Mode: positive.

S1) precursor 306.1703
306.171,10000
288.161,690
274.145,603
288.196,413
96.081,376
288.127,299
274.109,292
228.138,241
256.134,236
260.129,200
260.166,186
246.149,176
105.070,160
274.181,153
Ion formula C17H24NO4+; adduct and structure open. Retention time: 58 s.
Possible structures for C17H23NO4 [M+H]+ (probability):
  COC1CC=C2CCN3CCCC4(O)COC(=O)C=C4C23C1 28%
  CC1=CC(C2CCC3C4C(CCCN23)OC(=O)C4C)OC1=O 7%
  COC1CC=C2CCN3CCCC4(CO)OC(=O)C=C4C23C1 5%
  not listed 60%
Fragment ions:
  m/z 306.171 precursor
  m/z 288.161 C17H22NO3+ loss of H2O
  m/z 274.145 C16H20NO3+ loss of CH4O
  m/z 260.166 C16H22NO2+ loss of CH2O2
  m/z 260.129 C15H18NO3+ loss of C2H6O
  m/z 256.134 C16H18NO2+ loss of CH6O2
  m/z 246.149 C15H20NO2+ loss of C2H4O2
  m/z 228.138 C15H18NO+ loss of C2H6O3
  m/z 105.070 C8H9+
  m/z 96.081 C6H10N+

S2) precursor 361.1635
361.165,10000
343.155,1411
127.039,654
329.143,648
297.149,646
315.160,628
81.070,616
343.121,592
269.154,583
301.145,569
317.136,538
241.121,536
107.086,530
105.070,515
Ion formula C20H25O6+; adduct and structure open. Retention time: 61 s.
Fragment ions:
  m/z 361.165 precursor
  m/z 343.155 C20H23O5+ loss of H2O
  m/z 315.160 C19H23O4+ loss of CH2O2
  m/z 301.145 C18H21O4+ loss of C2H4O2
  m/z 297.149 C19H21O3+ loss of CH2O2 + H2O
  m/z 127.039 C6H7O3+
  m/z 107.086 C8H11+
  m/z 105.070 C8H9+
  m/z 81.070 C6H9+

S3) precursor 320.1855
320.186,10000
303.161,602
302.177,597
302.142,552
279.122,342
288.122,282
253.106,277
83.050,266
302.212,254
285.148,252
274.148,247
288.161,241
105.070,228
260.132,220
Ion formula C18H26NO4+; adduct and structure open. Retention time: 62 s.
Fragment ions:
  m/z 320.186 precursor
  m/z 303.161 C18H23O4+ loss of NH3
  m/z 302.177 C18H24NO3+ loss of H2O
  m/z 288.161 C17H22NO3+ loss of CH4O
  m/z 105.070 C8H9+
  m/z 83.050 C5H7O+

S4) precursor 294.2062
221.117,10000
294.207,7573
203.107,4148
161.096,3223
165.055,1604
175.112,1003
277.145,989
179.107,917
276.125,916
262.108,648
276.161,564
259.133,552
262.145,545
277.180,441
Ion formula C17H28NO3+; adduct and structure open. Retention time: 62 s.
Fragment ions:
  m/z 294.207 precursor
  m/z 221.117 C13H17O3+ loss of C4H11N
  m/z 179.107 C11H15O2+
  m/z 175.112 C12H15O+
  m/z 165.055 C9H9O3+
  m/z 161.096 C11H13O+

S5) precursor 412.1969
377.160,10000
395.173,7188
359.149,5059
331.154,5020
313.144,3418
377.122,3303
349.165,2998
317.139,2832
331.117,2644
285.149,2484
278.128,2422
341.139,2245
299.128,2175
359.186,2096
Likely formula C20H26O8 ([M+NH4]+, ion C20H30NO8+). Retention time: 63 s.
Fragment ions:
  m/z 377.160 C20H25O7+ loss of H2O + NH3
  m/z 359.149 C20H23O6+ loss of 2 H2O + NH3
  m/z 349.165 C19H25O6+ loss of CH5NO2
  m/z 341.139 C20H21O5+ loss of H9NO3
  m/z 331.154 C19H23O5+ loss of CH7NO3
  m/z 317.139 C18H21O5+ loss of C2H9NO3
  m/z 313.144 C19H21O4+ loss of CH9NO4
  m/z 299.128 C18H19O4+
  m/z 285.149 C18H21O3+

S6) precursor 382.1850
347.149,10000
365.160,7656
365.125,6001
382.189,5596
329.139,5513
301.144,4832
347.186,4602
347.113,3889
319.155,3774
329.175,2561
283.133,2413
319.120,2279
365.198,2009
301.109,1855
Likely formula C19H24O7 ([M+NH4]+, ion C19H28NO7+). Retention time: 66 s.
Fragment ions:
  m/z 382.189 precursor
  m/z 365.160 C19H25O7+ loss of NH3
  m/z 347.149 C19H23O6+ loss of H2O + NH3
  m/z 329.139 C19H21O5+ loss of 2 H2O + NH3
  m/z 319.155 C18H23O5+ loss of CH5NO2
  m/z 319.120 C17H19O6+ loss of C2H9NO
  m/z 301.144 C18H21O4+ loss of CH7NO3
  m/z 301.109 C17H17O5+ loss of C2H11NO2
  m/z 283.133 C18H19O3+ loss of CH9NO4

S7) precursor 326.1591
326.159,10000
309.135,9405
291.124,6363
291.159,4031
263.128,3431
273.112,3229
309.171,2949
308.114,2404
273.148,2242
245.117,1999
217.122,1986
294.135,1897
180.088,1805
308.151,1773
Ion formula C16H24NO6+; adduct and structure open. Retention time: 66 s.
Fragment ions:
  m/z 326.159 precursor
  m/z 309.135 C16H21O6+ loss of NH3
  m/z 308.151 C16H22NO5+ loss of H2O
  m/z 294.135 C15H20NO5+ loss of CH4O
  m/z 291.124 C16H19O5+ loss of H2O + NH3
  m/z 273.112 C16H17O4+ loss of 2 H2O + NH3
  m/z 263.128 C15H19O4+ loss of CH5NO2
  m/z 180.088 C6H14NO5+

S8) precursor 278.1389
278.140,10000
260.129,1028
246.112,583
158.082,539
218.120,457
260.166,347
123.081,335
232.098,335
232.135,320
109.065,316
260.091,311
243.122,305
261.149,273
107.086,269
Ion formula C15H20NO4+; adduct and structure open. Retention time: 67 s.
Fragment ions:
  m/z 278.140 precursor
  m/z 260.129 C15H18NO3+ loss of H2O
  m/z 232.098 C13H14NO3+ loss of C2H6O
  m/z 158.082 C7H12NO3+
  m/z 123.081 C8H11O+
  m/z 109.065 C7H9O+
  m/z 107.086 C8H11+

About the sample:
Source given for the study: environmental samples
Instrument: Q Exactive
Preparation in this study: Solid-phase extracted (PPL) seawater DOM; native spray infusion with or without metal mix (Fe) addition; Q Exactive.
Study design: Surface seawater dissolved organic matter extracts from the California Current Ecosystem were analysed by native electrospray mass spectrometry. Extracts were measured with and without addition of a metal mix to study metal-binding functional metabolomics.
Material: surface seawater DOM (PPL extract)
Setting: California Current Ecosystem surface seawater
Treatment: no metal added
Method: native electrospray, Q Exactive
Project: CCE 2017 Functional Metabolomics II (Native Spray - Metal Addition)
